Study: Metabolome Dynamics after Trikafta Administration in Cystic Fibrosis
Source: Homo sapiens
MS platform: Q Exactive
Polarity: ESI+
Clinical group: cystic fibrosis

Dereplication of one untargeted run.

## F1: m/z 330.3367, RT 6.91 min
above 10% of base peak: [330.3359 [C20H44NO2+ precursor]	88.0757	70.0651]
below 10%: [106.0861	57.0700 [C4H9+]	312.3257 [C20H42NO+]	71.0854 [C5H11+]	102.0910	308.7066	328.3246	122.0540	129.9432]
Interpretation: Composition C20H44NO2+; not identified further.

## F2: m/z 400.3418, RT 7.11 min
above 10% of base peak: [85.0284 [C4H5O2+]	400.3417 [C23H46NO4+ precursor]	60.0808 [C3H10N+]]
below 10%: [101.8863	57.0336	56.9138]
Interpretation: Composition C23H46NO4+; not identified further.

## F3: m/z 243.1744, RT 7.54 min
above 10% of base peak: [243.1742 [C17H23O+ precursor]	135.0806 [C9H11O+]	173.0963 [C12H13O+]	187.1117 [C13H15O+]]
below 10%: [201.1282 [C14H17O+]	121.0651 [C8H9O+]	107.0855 [C8H11+]	179.0042]
Interpretation: Composition C17H23O+; not identified further.

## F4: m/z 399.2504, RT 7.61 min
above 10% of base peak: [199.0729 [C6H16O5P+]	57.0701 [C4H9+ from *CCCC]	299.1614 [C12H28O6P+ from *OP(=O)(OCCOCCCC)OCCOCCCC]	101.0961 [C6H13O+ from *CCOCCCC]	55.0545 [C4H7+]	83.0855 [C6H11+]	98.9841 [H4O4P+]	399.2497 [C18H40O7P+ precursor]]
below 10%: [143.0104 [C2H8O5P+]	59.0495 [C3H7O+]	243.1000	125.0002	370.4345	74.9929]
Interpretation: Tri(butoxyethyl)phosphate, CCCCOCCOP(=O)(OCCOCCCC)OCCOCCCC; C18H39O7P, [M+H]+. No standard was run. Likely class: Organic phosphoric acids and derivatives.
Possible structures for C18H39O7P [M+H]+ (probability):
- Tri(butoxyethyl)phosphate, CCCCOCCOP(=O)(OCCOCCCC)OCCOCCCC: 97%
- other: 3%

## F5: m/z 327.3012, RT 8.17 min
above 10% of base peak: [71.0606 [C3H7N2+]	72.0446 [C3H6NO+]	89.0711 [C3H9N2O+]	282.2804	57.0703 [C4H9+]]
below 10%: [60.9446]
Interpretation: Likely formula C19H38N2O2 ([M+H]+, ion C19H39N2O2+).
Possible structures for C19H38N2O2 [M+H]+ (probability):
- CCCCCCCCCCCCCCCC(=O)NCCNC=O (in silico): 7%
- N-(3-amino-3-oxopropyl)hexadecanamide, CCCCCCCCCCCCCCCC(=O)NCCC(N)=O: 4%
- other: 89%

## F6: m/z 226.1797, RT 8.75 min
above 10% of base peak: [81.0697 [C6H9+]	95.0854 [C7H11+]	173.1320 [C13H17+]	67.0542 [C5H7+]	226.1794 [C13H24NO2+ precursor]	107.0851 [C8H11+]	93.0696 [C7H9+]	131.0852 [C10H11+]	161.9694	117.9794	79.0540 [C6H7+]	55.0544 [C4H7+]	209.1536 [C13H21O2+]	121.1008 [C9H13+]	69.0698 [C5H9+]	163.1476 [C12H19+]	191.1428 [C13H19O+]	83.0854 [C6H11+]	97.0647 [C6H9O+]	91.0540 [C7H7+]	116.9714	149.1319 [C11H17+]	147.1165 [C11H15+]	117.0697 [C9H9+]]
below 10%: [105.0698 [C8H9+]	109.1007 [C8H13+]	111.0803 [C7H11O+]	114.0912 [C6H12NO+]]
Interpretation: Composition C13H24NO2+; not identified further.

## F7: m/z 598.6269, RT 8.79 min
above 10% of base peak: [598.6257 [C42H80N+ precursor]	58.0653 [C3H8N+]	91.0540 [C7H7+]	506.5648 [C35H72N+]]
below 10%: [296.3294	104.0870	147.0573	182.8675]
Interpretation: Likely formula C42H80N ([M]+, ion C42H80N+). Likely class: Benzene and substituted derivatives.
Possible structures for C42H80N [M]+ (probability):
- CCCCCCCCCCCCCCCCCC[N+](C)(CCCCCCCCCCCCCCCC)Cc1ccccc1 (in silico): 19%
- benzyl-di(heptadecyl)-methylazanium, CCCCCCCCCCCCCCCCC[N+](C)(CCCCCCCCCCCCCCCCC)Cc1ccccc1: 7%
- other: 74%

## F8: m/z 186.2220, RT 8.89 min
above 10% of base peak: [186.2219 [C12H28N+ precursor]	130.1593 [C8H20N+ from *N(CCCC)CCCC]	57.0702 [C4H9+ from *CCCC]]
below 10%: [74.0965 [C4H12N+]	128.1433 [C8H18N+ from *N(CCCC)CCCC]	86.0966 [C5H12N+]	72.0810 [C4H10N+]]
Interpretation: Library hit: Tributylamine; C12H27N; [M+H]+; CCCCN(CCCC)CCCC.
